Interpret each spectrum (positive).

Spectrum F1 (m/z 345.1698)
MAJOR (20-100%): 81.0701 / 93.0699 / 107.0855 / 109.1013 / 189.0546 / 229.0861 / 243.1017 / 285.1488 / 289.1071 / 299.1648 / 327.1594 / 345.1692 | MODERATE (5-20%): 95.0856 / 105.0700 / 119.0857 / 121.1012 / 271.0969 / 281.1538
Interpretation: Ion formula C20H25O5+; adduct and structure open. Estimated probability 1.00. RT = 7.5 min.
Peak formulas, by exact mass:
  345.1692 = precursor
  327.1594 = C20H23O4+ loss of H2O
  299.1648 = C19H23O3+ loss of CH2O2
  289.1071 = C16H17O5+ loss of C4H8
  285.1488 = C18H21O3+ loss of C2H4O2
  281.1538 = C19H21O2+ loss of CH2O2 + H2O
  271.0969 = C16H15O4+ loss of C4H10O
  243.1017 = C15H15O3+
  229.0861 = C14H13O3+
  189.0546 = C11H9O3+
  121.1012 = C9H13+
  119.0857 = C9H11+
  109.1013 = C8H13+
  107.0855 = C8H11+
  105.0700 = C8H9+
  95.0856 = C7H11+
  93.0699 = C7H9+
  81.0701 = C6H9+

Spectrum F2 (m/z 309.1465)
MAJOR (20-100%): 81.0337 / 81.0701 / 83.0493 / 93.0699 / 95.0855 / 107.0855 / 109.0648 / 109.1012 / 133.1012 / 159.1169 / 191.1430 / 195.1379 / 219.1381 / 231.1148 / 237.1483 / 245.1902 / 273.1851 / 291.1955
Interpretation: Ion formula C18H22NaO3+; adduct and structure open. Another ion of the same compound would help confirm this. Estimated probability 0.94. RT = 7.6 min.
Peak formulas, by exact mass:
  237.1483 = C14H21O3+ loss of C4HNa
  219.1381 = C14H19O2+ loss of C4H3NaO
  195.1379 = C12H19O2+
  191.1430 = C13H19O+
  159.1169 = C12H15+
  133.1012 = C10H13+
  109.1012 = C8H13+
  109.0648 = C7H9O+
  107.0855 = C8H11+
  95.0855 = C7H11+
  93.0699 = C7H9+
  83.0493 = C5H7O+
  81.0701 = C6H9+
  81.0337 = C5H5O+

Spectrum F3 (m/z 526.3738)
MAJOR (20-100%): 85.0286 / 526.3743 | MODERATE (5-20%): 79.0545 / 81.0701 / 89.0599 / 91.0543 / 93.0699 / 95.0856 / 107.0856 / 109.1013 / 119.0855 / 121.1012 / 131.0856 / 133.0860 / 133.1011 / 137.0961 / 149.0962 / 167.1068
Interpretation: Likely formula C29H51NO7 ([M+H]+, ion C29H52NO7+). Estimated probability 0.84. RT = 7.6 min.
Peak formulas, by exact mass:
  526.3743 = precursor
  167.1068 = C10H15O2+
  149.0962 = C10H13O+
  137.0961 = C9H13O+
  133.1011 = C10H13+
  131.0856 = C10H11+
  121.1012 = C9H13+
  119.0855 = C9H11+
  109.1013 = C8H13+
  107.0856 = C8H11+
  95.0856 = C7H11+
  93.0699 = C7H9+
  91.0543 = C7H7+
  85.0286 = C4H5O2+
  81.0701 = C6H9+
  79.0545 = C6H7+

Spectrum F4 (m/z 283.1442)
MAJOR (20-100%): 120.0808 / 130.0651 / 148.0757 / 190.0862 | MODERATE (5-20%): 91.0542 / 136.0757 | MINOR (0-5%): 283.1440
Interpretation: Likely formula C17H18N2O2 ([M+H]+, ion C17H19N2O2+). Estimated probability 0.98. RT = 7.6 min.
Peak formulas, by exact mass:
  283.1440 = precursor
  190.0862 = C11H12NO2+ loss of C6H7N
  148.0757 = C9H10NO+
  136.0757 = C8H10NO+
  130.0651 = C9H8N+
  120.0808 = C8H10N+
  91.0542 = C7H7+
Chance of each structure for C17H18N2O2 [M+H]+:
  0.06 N-phenyl-3-[(2-phenylacetyl)amino]propanamide, O=C(Cc1ccccc1)NCCC(=O)Nc1ccccc1
  0.04 Nc1ccccc1C(=O)CCNC(=O)Cc1ccccc1 (in silico)
  0.90 none of these

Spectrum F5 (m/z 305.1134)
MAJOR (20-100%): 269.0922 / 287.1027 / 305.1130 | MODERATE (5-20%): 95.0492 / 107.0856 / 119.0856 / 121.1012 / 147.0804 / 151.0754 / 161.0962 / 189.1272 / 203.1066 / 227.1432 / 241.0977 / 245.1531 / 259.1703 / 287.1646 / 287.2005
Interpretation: Best ion formula, uncertain: C15H17N2O5+. Estimated probability 0.61. RT = 7.6 min.
Peak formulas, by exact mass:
  305.1130 = precursor
  287.1027 = C15H15N2O4+ loss of H2O
  269.0922 = C15H13N2O3+ loss of 2 H2O
  241.0977 = C14H13N2O2+ loss of CH2O2 + H2O
  203.1066 = C13H15O2+
  189.1272 = C13H17O+
  161.0962 = C11H13O+
  151.0754 = C9H11O2+
  147.0804 = C10H11O+
  121.1012 = C9H13+
  119.0856 = C9H11+
  107.0856 = C8H11+
  95.0492 = C6H7O+

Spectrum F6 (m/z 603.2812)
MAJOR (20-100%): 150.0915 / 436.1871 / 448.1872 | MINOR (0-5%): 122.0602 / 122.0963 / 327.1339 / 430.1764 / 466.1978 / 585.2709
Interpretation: Likely formula C33H38N4O7 ([M+H]+, ion C33H39N4O7+). Class: Tetrapyrroles and derivatives. Estimated probability 0.99. RT = 7.9 min.
Peak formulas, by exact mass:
  585.2709 = C33H37N4O6+ loss of H2O
  466.1978 = C25H28N3O6+
  448.1872 = C25H26N3O5+
  436.1871 = C24H26N3O5+
  430.1764 = C25H24N3O4+
  327.1339 = C18H19N2O4+
  150.0915 = C9H12NO+
  122.0963 = C8H12N+
  122.0602 = C7H8NO+
Chance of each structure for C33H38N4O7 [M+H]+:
  0.15 CCc1c(Cc2[nH]c3c(c2C)C(=O)CC3=C2N=C(C=C3NC(=O)C(C(O)CO)=C3C)C(C)C2CCC(=O)O)[nH]c(C=O)c1C (in silico)
  0.85 none of these

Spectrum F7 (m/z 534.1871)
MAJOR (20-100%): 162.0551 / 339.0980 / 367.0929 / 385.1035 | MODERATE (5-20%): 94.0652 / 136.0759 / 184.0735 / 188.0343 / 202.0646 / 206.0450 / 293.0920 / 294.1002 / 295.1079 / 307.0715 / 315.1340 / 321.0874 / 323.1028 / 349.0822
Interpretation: Likely formula C28H27N3O8 ([M+H]+, ion C28H28N3O8+). Estimated probability 0.91. RT = 7.9 min.
Peak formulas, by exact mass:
  385.1035 = C19H17N2O7+
  367.0929 = C19H15N2O6+
  349.0822 = C19H13N2O5+
  339.0980 = C18H15N2O5+
  323.1028 = C18H15N2O4+
  321.0874 = C18H13N2O4+
  315.1340 = C17H19N2O4+
  307.0715 = C17H11N2O4+
  295.1079 = C17H15N2O3+
  293.0920 = C17H13N2O3+
  206.0450 = C10H8NO4+
  202.0646 = C15H8N+
  188.0343 = C10H6NO3+
  162.0551 = C9H8NO2+
  136.0759 = C8H10NO+
  94.0652 = C6H8N+

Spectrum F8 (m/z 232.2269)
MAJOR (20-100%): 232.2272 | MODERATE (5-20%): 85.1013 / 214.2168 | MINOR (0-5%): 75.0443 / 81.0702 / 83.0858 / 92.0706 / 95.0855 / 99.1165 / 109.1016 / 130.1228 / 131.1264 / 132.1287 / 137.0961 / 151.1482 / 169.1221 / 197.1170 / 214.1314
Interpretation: Best ion formula, uncertain: C13H30NO2+. Estimated probability 0.81. RT = 7.9 min.
Peak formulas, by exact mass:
  232.2272 = precursor
  214.2168 = C13H28NO+ loss of H2O
  151.1482 = C11H19+ loss of C2H11NO2
  130.1228 = C7H16NO+
  109.1016 = C8H13+
  99.1165 = C7H15+
  95.0855 = C7H11+
  92.0706 = C3H10NO2+
  85.1013 = C6H13+
  83.0858 = C6H11+
  81.0702 = C6H9+
  75.0443 = C3H7O2+

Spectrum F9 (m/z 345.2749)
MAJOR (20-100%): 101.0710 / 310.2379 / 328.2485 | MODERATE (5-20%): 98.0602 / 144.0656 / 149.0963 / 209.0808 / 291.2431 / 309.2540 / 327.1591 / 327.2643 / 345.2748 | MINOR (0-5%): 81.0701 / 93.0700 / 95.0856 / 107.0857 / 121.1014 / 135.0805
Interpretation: Likely formula C18H36N2O4 ([M+H]+, ion C18H37N2O4+). Estimated probability 0.99. RT = 8.3 min.
Peak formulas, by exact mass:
  345.2748 = precursor
  328.2485 = C18H34NO4+ loss of NH3
  327.2643 = C18H35N2O3+ loss of H2O
  310.2379 = C18H32NO3+ loss of H2O + NH3
  309.2540 = C18H33N2O2+ loss of 2 H2O
  291.2431 = C18H31N2O+ loss of 3 H2O
  149.0963 = C10H13O+
  144.0656 = C6H10NO3+
  135.0805 = C9H11O+
  121.1014 = C9H13+
  107.0857 = C8H11+
  101.0710 = C4H9N2O+
  98.0602 = C5H8NO+
  95.0856 = C7H11+
  93.0700 = C7H9+
  81.0701 = C6H9+
Chance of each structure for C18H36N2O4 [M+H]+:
  0.22 3-hydroxytridecanoyl ornithine, CCCCCCCCCCC(O)CC(=O)NC(CCCN)C(=O)O
  0.16 CCCCCCCCCCCC(O)CC(=O)NC(CCN)C(=O)O (in silico)
  0.62 none of these

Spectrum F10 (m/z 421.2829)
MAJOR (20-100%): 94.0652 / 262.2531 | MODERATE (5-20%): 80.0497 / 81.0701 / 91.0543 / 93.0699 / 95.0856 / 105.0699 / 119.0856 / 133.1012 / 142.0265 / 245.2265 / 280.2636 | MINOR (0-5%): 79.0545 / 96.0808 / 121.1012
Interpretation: Likely formula C20H41N2O5P ([M+H]+, ion C20H42N2O5P+). Estimated probability 0.98. RT = 8.6 min.
Peak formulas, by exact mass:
  280.2636 = C18H34NO+
  262.2531 = C18H32N+
  245.2265 = C18H29+
  142.0265 = C2H9NO4P+
  133.1012 = C10H13+
  121.1012 = C9H13+
  119.0856 = C9H11+
  105.0699 = C8H9+
  96.0808 = C6H10N+
  95.0856 = C7H11+
  94.0652 = C6H8N+
  93.0699 = C7H9+
  91.0543 = C7H7+
  81.0701 = C6H9+
  80.0497 = C5H6N+
  79.0545 = C6H7+
Chance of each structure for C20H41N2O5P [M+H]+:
  0.16 CCCCCCCCCC=CCCC=CC(O)C(N)COP(=O)(O)OCCN (in silico)
  0.84 none of these

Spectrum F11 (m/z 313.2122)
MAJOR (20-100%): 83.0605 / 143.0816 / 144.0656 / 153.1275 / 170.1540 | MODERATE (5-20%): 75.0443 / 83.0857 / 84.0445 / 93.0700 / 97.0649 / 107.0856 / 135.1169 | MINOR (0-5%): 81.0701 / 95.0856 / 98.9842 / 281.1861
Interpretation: Level 3: related to FA 10:1 amide of glutamine, with +CH2 (+14.0157 Da). (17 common, 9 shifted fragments) So [M+H]+ of C16H28N2O4. The link is tentative. RT = 8.7 min.
Peak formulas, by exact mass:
  170.1540 = C10H20NO+
  153.1275 = C10H17O+
  144.0656 = C6H10NO3+
  143.0816 = C6H11N2O2+
  135.1169 = C10H15+
  107.0856 = C8H11+
  97.0649 = C6H9O+
  95.0856 = C7H11+
  93.0700 = C7H9+
  84.0445 = C4H6NO+
  83.0857 = C6H11+
  83.0605 = C4H7N2+
  81.0701 = C6H9+

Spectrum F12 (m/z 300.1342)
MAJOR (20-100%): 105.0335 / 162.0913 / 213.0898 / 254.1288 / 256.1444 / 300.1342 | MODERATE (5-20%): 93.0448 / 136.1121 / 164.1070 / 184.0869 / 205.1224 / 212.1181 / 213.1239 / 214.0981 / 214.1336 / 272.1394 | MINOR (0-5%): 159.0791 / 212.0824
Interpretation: Likely formula C16H17N3O3 ([M+H]+, ion C16H18N3O3+). Estimated probability 0.91. RT = 8.8 min.
Peak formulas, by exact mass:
  300.1342 = precursor
  272.1394 = C15H18N3O2+ loss of CO
  256.1444 = C15H18N3O+ loss of CO2
  254.1288 = C15H16N3O+ loss of CH2O2
  214.1336 = C13H16N3+ loss of C3H2O3
  214.0981 = C12H12N3O+ loss of C4H6O2
  213.0898 = C12H11N3O+•
  212.1181 = C13H14N3+ loss of C3H4O3
  212.0824 = C12H10N3O+ loss of C4H8O2
  205.1224 = C13H17O2+ loss of C3HN3O
  184.0869 = C11H10N3+
  164.1070 = C10H14NO+
  162.0913 = C10H12NO+
  159.0791 = C9H9N3+•
  136.1121 = C9H14N+
  105.0335 = C7H5O+
  93.0448 = C5H5N2+

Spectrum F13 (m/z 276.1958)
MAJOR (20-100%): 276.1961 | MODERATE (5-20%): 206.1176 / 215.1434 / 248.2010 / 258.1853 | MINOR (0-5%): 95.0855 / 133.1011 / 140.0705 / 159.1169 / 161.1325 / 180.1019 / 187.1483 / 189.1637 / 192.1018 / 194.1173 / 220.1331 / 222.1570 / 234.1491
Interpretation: Ion formula C17H26NO2+; adduct and structure open. Estimated probability 1.00. RT = 8.8 min.
Peak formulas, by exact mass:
  276.1961 = precursor
  258.1853 = C17H24NO+ loss of H2O
  248.2010 = C16H26NO+ loss of CO
  234.1491 = C14H20NO2+ loss of C3H6
  220.1331 = C13H18NO2+ loss of C4H8
  215.1434 = C15H19O+ loss of C2H7NO
  206.1176 = C12H16NO2+ loss of C5H10
  194.1173 = C11H16NO2+ loss of C6H10
  192.1018 = C11H14NO2+ loss of C6H12
  189.1637 = C14H21+ loss of C3H5NO2
  187.1483 = C14H19+ loss of C3H7NO2
  180.1019 = C10H14NO2+ loss of C7H12
  161.1325 = C12H17+
  159.1169 = C12H15+
  140.0705 = C7H10NO2+
  133.1011 = C10H13+
  95.0855 = C7H11+

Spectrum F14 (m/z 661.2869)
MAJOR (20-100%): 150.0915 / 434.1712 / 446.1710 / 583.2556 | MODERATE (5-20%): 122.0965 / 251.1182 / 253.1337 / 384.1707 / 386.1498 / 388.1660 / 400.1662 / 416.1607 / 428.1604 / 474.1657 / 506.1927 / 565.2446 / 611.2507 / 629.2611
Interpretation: Likely formula C35H40N4O9 ([M+H]+, ion C35H41N4O9+). Class: Tetrapyrroles and derivatives. Estimated probability 1.00. RT = 8.8 min.
Peak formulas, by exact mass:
  629.2611 = C34H37N4O8+ loss of CH4O
  611.2507 = C34H35N4O7+ loss of CH6O2
  583.2556 = C33H35N4O6+ loss of C2H6O3
  506.1927 = C27H28N3O7+
  474.1657 = C26H24N3O6+
  446.1710 = C25H24N3O5+
  434.1712 = C24H24N3O5+
  428.1604 = C25H22N3O4+
  416.1607 = C24H22N3O4+
  400.1662 = C24H22N3O3+
  388.1660 = C23H22N3O3+
  386.1498 = C23H20N3O3+
  384.1707 = C24H22N3O2+
  253.1337 = C16H17N2O+
  251.1182 = C16H15N2O+
  150.0915 = C9H12NO+
  122.0965 = C8H12N+

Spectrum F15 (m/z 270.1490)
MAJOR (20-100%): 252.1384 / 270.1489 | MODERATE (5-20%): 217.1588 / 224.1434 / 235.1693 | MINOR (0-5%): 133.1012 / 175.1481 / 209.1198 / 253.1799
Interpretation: Ion formula C17H20NO2+; adduct and structure open. Estimated probability 0.99. RT = 8.8 min.
Peak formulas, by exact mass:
  270.1489 = precursor
  252.1384 = C17H18NO+ loss of H2O
  224.1434 = C16H18N+ loss of CH2O2
  133.1012 = C10H13+

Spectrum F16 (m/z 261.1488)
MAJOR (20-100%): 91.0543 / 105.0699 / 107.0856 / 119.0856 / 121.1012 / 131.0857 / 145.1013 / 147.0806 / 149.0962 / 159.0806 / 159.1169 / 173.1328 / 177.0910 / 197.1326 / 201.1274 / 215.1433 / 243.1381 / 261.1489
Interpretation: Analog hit: Damsin | C=C1C(=O)OC2C1CCC(C)C1CCC(=O)C12C | [M+H]+ | delta +12.0000 | +C. 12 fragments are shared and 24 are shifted. Formula C16H20O3, [M+H]+. The link is tentative. RT = 8.9 min.
Peak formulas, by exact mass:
  261.1489 = precursor
  243.1381 = C16H19O2+ loss of H2O
  215.1433 = C15H19O+ loss of CH2O2
  201.1274 = C14H17O+ loss of C2H4O2
  197.1326 = C15H17+ loss of CH2O2 + H2O
  173.1328 = C13H17+ loss of C3H4O3
  159.1169 = C12H15+
  159.0806 = C11H11O+
  149.0962 = C10H13O+
  147.0806 = C10H11O+
  145.1013 = C11H13+
  131.0857 = C10H11+
  121.1012 = C9H13+
  119.0856 = C9H11+
  107.0856 = C8H11+
  105.0699 = C8H9+
  91.0543 = C7H7+

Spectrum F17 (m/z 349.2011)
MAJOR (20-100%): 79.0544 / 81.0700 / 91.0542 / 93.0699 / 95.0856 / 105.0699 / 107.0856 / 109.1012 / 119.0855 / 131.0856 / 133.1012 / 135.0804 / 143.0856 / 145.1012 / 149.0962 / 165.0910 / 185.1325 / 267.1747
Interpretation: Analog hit: 7-hydroxy-1,4a-dimethyl-9-oxo-7-propan-2-yl-2,3,4,4b,5,6,10,10a-octahydrophenanthrene-1-carboxylic acid | CC(C)C1(O)C=C2C(=O)CC3C(C)(C(=O)O)CCCC3(C)C2CC1 | [M+H]+ | delta +13.9793 | +O -H2. (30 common, 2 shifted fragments) Ion C20H29O5+, neutral C20H28O5. The formula is firmer than the structure. RT = 9.2 min.
Peak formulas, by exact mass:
  185.1325 = C14H17+
  149.0962 = C10H13O+
  145.1012 = C11H13+
  143.0856 = C11H11+
  135.0804 = C9H11O+
  133.1012 = C10H13+
  131.0856 = C10H11+
  119.0855 = C9H11+
  109.1012 = C8H13+
  107.0856 = C8H11+
  105.0699 = C8H9+
  95.0856 = C7H11+
  93.0699 = C7H9+
  91.0542 = C7H7+
  81.0700 = C6H9+
  79.0544 = C6H7+

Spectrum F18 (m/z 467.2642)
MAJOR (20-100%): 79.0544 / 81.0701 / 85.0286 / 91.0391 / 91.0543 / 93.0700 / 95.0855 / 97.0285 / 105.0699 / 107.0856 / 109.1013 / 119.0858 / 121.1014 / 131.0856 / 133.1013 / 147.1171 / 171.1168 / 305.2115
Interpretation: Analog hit: a known compound | COC1OC(O)C2(CCC3(O2)C(C)CC2OC(=O)C4(C)CCCC3(C)C24)C1O | [M+H]+ | delta +70.0419 | +C4H6O. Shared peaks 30, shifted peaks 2. That gives C25H38O8 ([M+H]+). Treat the relationship as a lead only. RT = 9.3 min.
Peak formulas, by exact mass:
  171.1168 = C13H15+
  147.1171 = C11H15+
  133.1013 = C10H13+
  131.0856 = C10H11+
  121.1014 = C9H13+
  119.0858 = C9H11+
  109.1013 = C8H13+
  107.0856 = C8H11+
  105.0699 = C8H9+
  95.0855 = C7H11+
  93.0700 = C7H9+
  91.0543 = C7H7+
  81.0701 = C6H9+
  79.0544 = C6H7+

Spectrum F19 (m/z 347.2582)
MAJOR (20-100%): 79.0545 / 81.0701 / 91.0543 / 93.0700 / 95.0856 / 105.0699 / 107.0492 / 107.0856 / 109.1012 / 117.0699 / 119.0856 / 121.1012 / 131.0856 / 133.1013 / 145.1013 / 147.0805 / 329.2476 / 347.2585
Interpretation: Ion formula C22H35O3+; adduct and structure open. Estimated probability 1.00. RT = 9.3 min.
Peak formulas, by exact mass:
  347.2585 = precursor
  329.2476 = C22H33O2+ loss of H2O
  147.0805 = C10H11O+
  145.1013 = C11H13+
  133.1013 = C10H13+
  131.0856 = C10H11+
  121.1012 = C9H13+
  119.0856 = C9H11+
  117.0699 = C9H9+
  109.1012 = C8H13+
  107.0856 = C8H11+
  107.0492 = C7H7O+
  105.0699 = C8H9+
  95.0856 = C7H11+
  93.0700 = C7H9+
  91.0543 = C7H7+
  81.0701 = C6H9+
  79.0545 = C6H7+

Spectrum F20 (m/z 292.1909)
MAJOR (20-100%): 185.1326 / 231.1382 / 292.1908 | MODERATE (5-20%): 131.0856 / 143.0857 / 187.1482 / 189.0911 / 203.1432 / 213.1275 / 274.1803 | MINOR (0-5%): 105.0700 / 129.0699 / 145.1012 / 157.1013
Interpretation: Ion formula C17H26NO3+; adduct and structure open. Estimated probability 0.98. RT = 9.4 min.
Peak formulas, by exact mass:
  292.1908 = precursor
  274.1803 = C17H24NO2+ loss of H2O
  231.1382 = C15H19O2+ loss of C2H7NO
  213.1275 = C15H17O+ loss of C2H9NO2
  203.1432 = C14H19O+ loss of C3H7NO2
  189.0911 = C12H13O2+
  187.1482 = C14H19+
  185.1326 = C14H17+
  157.1013 = C12H13+
  145.1012 = C11H13+
  143.0857 = C11H11+
  131.0856 = C10H11+
  129.0699 = C10H9+
  105.0700 = C8H9+

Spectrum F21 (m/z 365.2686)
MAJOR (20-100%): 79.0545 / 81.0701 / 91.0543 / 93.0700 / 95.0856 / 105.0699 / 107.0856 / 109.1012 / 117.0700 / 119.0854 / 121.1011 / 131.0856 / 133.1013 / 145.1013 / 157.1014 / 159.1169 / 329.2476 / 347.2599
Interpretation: Likely formula C22H36O4 ([M+H]+, ion C22H37O4+). Estimated probability 0.75. RT = 9.4 min.
Peak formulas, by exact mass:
  329.2476 = C22H33O2+ loss of 2 H2O
  159.1169 = C12H15+
  157.1014 = C12H13+
  145.1013 = C11H13+
  133.1013 = C10H13+
  131.0856 = C10H11+
  121.1011 = C9H13+
  119.0854 = C9H11+
  117.0700 = C9H9+
  109.1012 = C8H13+
  107.0856 = C8H11+
  105.0699 = C8H9+
  95.0856 = C7H11+
  93.0700 = C7H9+
  91.0543 = C7H7+
  81.0701 = C6H9+
  79.0545 = C6H7+

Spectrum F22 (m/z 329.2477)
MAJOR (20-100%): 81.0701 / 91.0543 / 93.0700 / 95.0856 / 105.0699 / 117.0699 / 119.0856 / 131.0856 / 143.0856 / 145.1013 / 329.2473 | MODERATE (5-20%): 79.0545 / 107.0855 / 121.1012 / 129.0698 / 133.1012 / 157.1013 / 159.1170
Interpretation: Ion formula C22H33O2+; adduct and structure open. Estimated probability 1.00. Possibly an in-source product of F19. RT = 9.4 min.
Peak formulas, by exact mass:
  329.2473 = precursor
  159.1170 = C12H15+
  157.1013 = C12H13+
  145.1013 = C11H13+
  143.0856 = C11H11+
  133.1012 = C10H13+
  131.0856 = C10H11+
  129.0698 = C10H9+
  121.1012 = C9H13+
  119.0856 = C9H11+
  117.0699 = C9H9+
  107.0855 = C8H11+
  105.0699 = C8H9+
  95.0856 = C7H11+
  93.0700 = C7H9+
  91.0543 = C7H7+
  81.0701 = C6H9+
  79.0545 = C6H7+

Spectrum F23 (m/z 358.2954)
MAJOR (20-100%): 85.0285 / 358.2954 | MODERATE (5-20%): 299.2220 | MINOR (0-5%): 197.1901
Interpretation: Level 3: CAR 13:0 | C20H39NO4 | [M+H]+. RT = 9.5 min.
Peak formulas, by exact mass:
  358.2954 = precursor
  299.2220 = C17H31O4+ loss of C3H9N
  197.1901 = C13H25O+
  85.0285 = C4H5O2+

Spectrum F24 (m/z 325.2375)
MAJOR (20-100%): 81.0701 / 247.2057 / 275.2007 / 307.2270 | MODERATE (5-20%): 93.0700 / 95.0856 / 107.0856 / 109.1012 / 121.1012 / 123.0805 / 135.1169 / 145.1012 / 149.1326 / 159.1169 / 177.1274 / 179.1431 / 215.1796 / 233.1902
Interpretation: Likely formula C19H32O4 ([M+H]+, ion C19H33O4+). Estimated probability 0.96. RT = 9.7 min.
Peak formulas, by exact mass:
  307.2270 = C19H31O3+ loss of H2O
  275.2007 = C18H27O2+ loss of CH6O2
  247.2057 = C17H27O+ loss of C2H6O3
  233.1902 = C16H25O+ loss of C3H8O3
  215.1796 = C16H23+
  179.1431 = C12H19O+
  177.1274 = C12H17O+
  159.1169 = C12H15+
  149.1326 = C11H17+
  145.1012 = C11H13+
  135.1169 = C10H15+
  123.0805 = C8H11O+
  121.1012 = C9H13+
  109.1012 = C8H13+
  107.0856 = C8H11+
  95.0856 = C7H11+
  93.0700 = C7H9+
  81.0701 = C6H9+

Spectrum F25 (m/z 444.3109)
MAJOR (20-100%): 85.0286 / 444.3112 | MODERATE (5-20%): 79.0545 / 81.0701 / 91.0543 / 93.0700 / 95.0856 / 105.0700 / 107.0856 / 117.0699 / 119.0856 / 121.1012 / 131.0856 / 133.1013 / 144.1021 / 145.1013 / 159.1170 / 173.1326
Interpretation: Ion formula C27H42NO4+; adduct and structure open. Estimated probability 1.00. RT = 9.8 min.
Peak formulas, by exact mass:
  444.3112 = precursor
  173.1326 = C13H17+
  159.1170 = C12H15+
  145.1013 = C11H13+
  144.1021 = C7H14NO2+
  133.1013 = C10H13+
  131.0856 = C10H11+
  121.1012 = C9H13+
  119.0856 = C9H11+
  117.0699 = C9H9+
  107.0856 = C8H11+
  105.0700 = C8H9+
  95.0856 = C7H11+
  93.0700 = C7H9+
  91.0543 = C7H7+
  85.0286 = C4H5O2+
  81.0701 = C6H9+
  79.0545 = C6H7+

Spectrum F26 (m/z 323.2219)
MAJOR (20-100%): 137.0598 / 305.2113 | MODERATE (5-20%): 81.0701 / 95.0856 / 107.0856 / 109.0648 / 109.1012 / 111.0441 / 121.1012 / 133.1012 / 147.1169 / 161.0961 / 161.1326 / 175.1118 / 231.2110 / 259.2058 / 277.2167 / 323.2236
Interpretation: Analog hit: 6-Oxocativic acid | CC1=CC(=O)C2C(C)(C)CCCC2(C)C1CCC(C)CC(=O)O | [M+H]+ | delta +1.9793 | +O -CH2. 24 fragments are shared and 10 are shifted. Ion C19H31O4+, neutral C19H30O4. The formula is firmer than the structure. RT = 9.9 min.
Peak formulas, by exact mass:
  323.2236 = precursor
  305.2113 = C19H29O3+ loss of H2O
  277.2167 = C18H29O2+ loss of CH2O2
  259.2058 = C18H27O+ loss of CH2O2 + H2O
  175.1118 = C12H15O+
  161.1326 = C12H17+
  161.0961 = C11H13O+
  147.1169 = C11H15+
  137.0598 = C8H9O2+
  133.1012 = C10H13+
  121.1012 = C9H13+
  111.0441 = C6H7O2+
  109.1012 = C8H13+
  109.0648 = C7H9O+
  107.0856 = C8H11+
  95.0856 = C7H11+
  81.0701 = C6H9+

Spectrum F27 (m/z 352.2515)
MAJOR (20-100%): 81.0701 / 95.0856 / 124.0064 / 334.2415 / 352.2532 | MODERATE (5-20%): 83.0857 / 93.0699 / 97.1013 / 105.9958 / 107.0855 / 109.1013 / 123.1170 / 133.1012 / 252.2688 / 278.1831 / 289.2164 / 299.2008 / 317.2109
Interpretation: Likely formula C17H37NO4S ([M+H]+, ion C17H38NO4S+). Estimated probability 0.92. RT = 9.9 min.
Peak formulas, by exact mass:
  352.2532 = precursor
  334.2415 = C17H36NO3S+ loss of H2O
  252.2688 = C17H34N+ loss of H4O4S
  133.1012 = C10H13+
  124.0064 = C2H6NO3S+
  123.1170 = C9H15+
  109.1013 = C8H13+
  107.0855 = C8H11+
  105.9958 = C2H4NO2S+
  97.1013 = C7H13+
  95.0856 = C7H11+
  93.0699 = C7H9+
  83.0857 = C6H11+
  81.0701 = C6H9+

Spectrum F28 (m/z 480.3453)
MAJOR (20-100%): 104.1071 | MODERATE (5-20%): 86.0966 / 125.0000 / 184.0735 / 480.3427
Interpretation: Ion formula C24H51NO6P+; adduct and structure open. Class: Glycerophospholipids. Estimated probability 1.00. RT = 10.1 min.
Peak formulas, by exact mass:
  480.3427 = precursor
  184.0735 = C5H15NO4P+
  125.0000 = C2H6O4P+
  104.1071 = C5H14NO+
  86.0966 = C5H12N+

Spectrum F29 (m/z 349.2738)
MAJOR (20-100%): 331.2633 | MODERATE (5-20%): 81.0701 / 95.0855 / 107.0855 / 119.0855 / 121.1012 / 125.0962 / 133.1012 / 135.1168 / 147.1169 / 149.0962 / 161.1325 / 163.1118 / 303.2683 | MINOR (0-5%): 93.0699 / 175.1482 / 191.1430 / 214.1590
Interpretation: Ion formula C22H37O3+; adduct and structure open. Estimated probability 1.00. RT = 10.2 min.
Peak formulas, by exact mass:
  331.2633 = C22H35O2+ loss of H2O
  303.2683 = C21H35O+ loss of CH2O2
  191.1430 = C13H19O+
  175.1482 = C13H19+
  163.1118 = C11H15O+
  161.1325 = C12H17+
  149.0962 = C10H13O+
  147.1169 = C11H15+
  135.1168 = C10H15+
  133.1012 = C10H13+
  125.0962 = C8H13O+
  121.1012 = C9H13+
  119.0855 = C9H11+
  107.0855 = C8H11+
  95.0855 = C7H11+
  93.0699 = C7H9+
  81.0701 = C6H9+
Chance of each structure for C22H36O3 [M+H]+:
  0.06 CC=Cc1oc(CCCCCCCCCCCCC(=O)O)c(C)c1C (in silico)
  0.06 CCCC=Cc1oc(CCCCCCCCCCC(=O)O)c(C)c1C
  0.88 none of these

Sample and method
Source given for the study: environmental samples
Mass spectrometer: Q Exactive
Study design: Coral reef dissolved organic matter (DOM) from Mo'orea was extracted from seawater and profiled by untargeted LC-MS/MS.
Method: Q Exactive LC-MS/MS, PPL extract
Material: seawater DOM (PPL extract)
Setting: coral reef, Mo'orea
Data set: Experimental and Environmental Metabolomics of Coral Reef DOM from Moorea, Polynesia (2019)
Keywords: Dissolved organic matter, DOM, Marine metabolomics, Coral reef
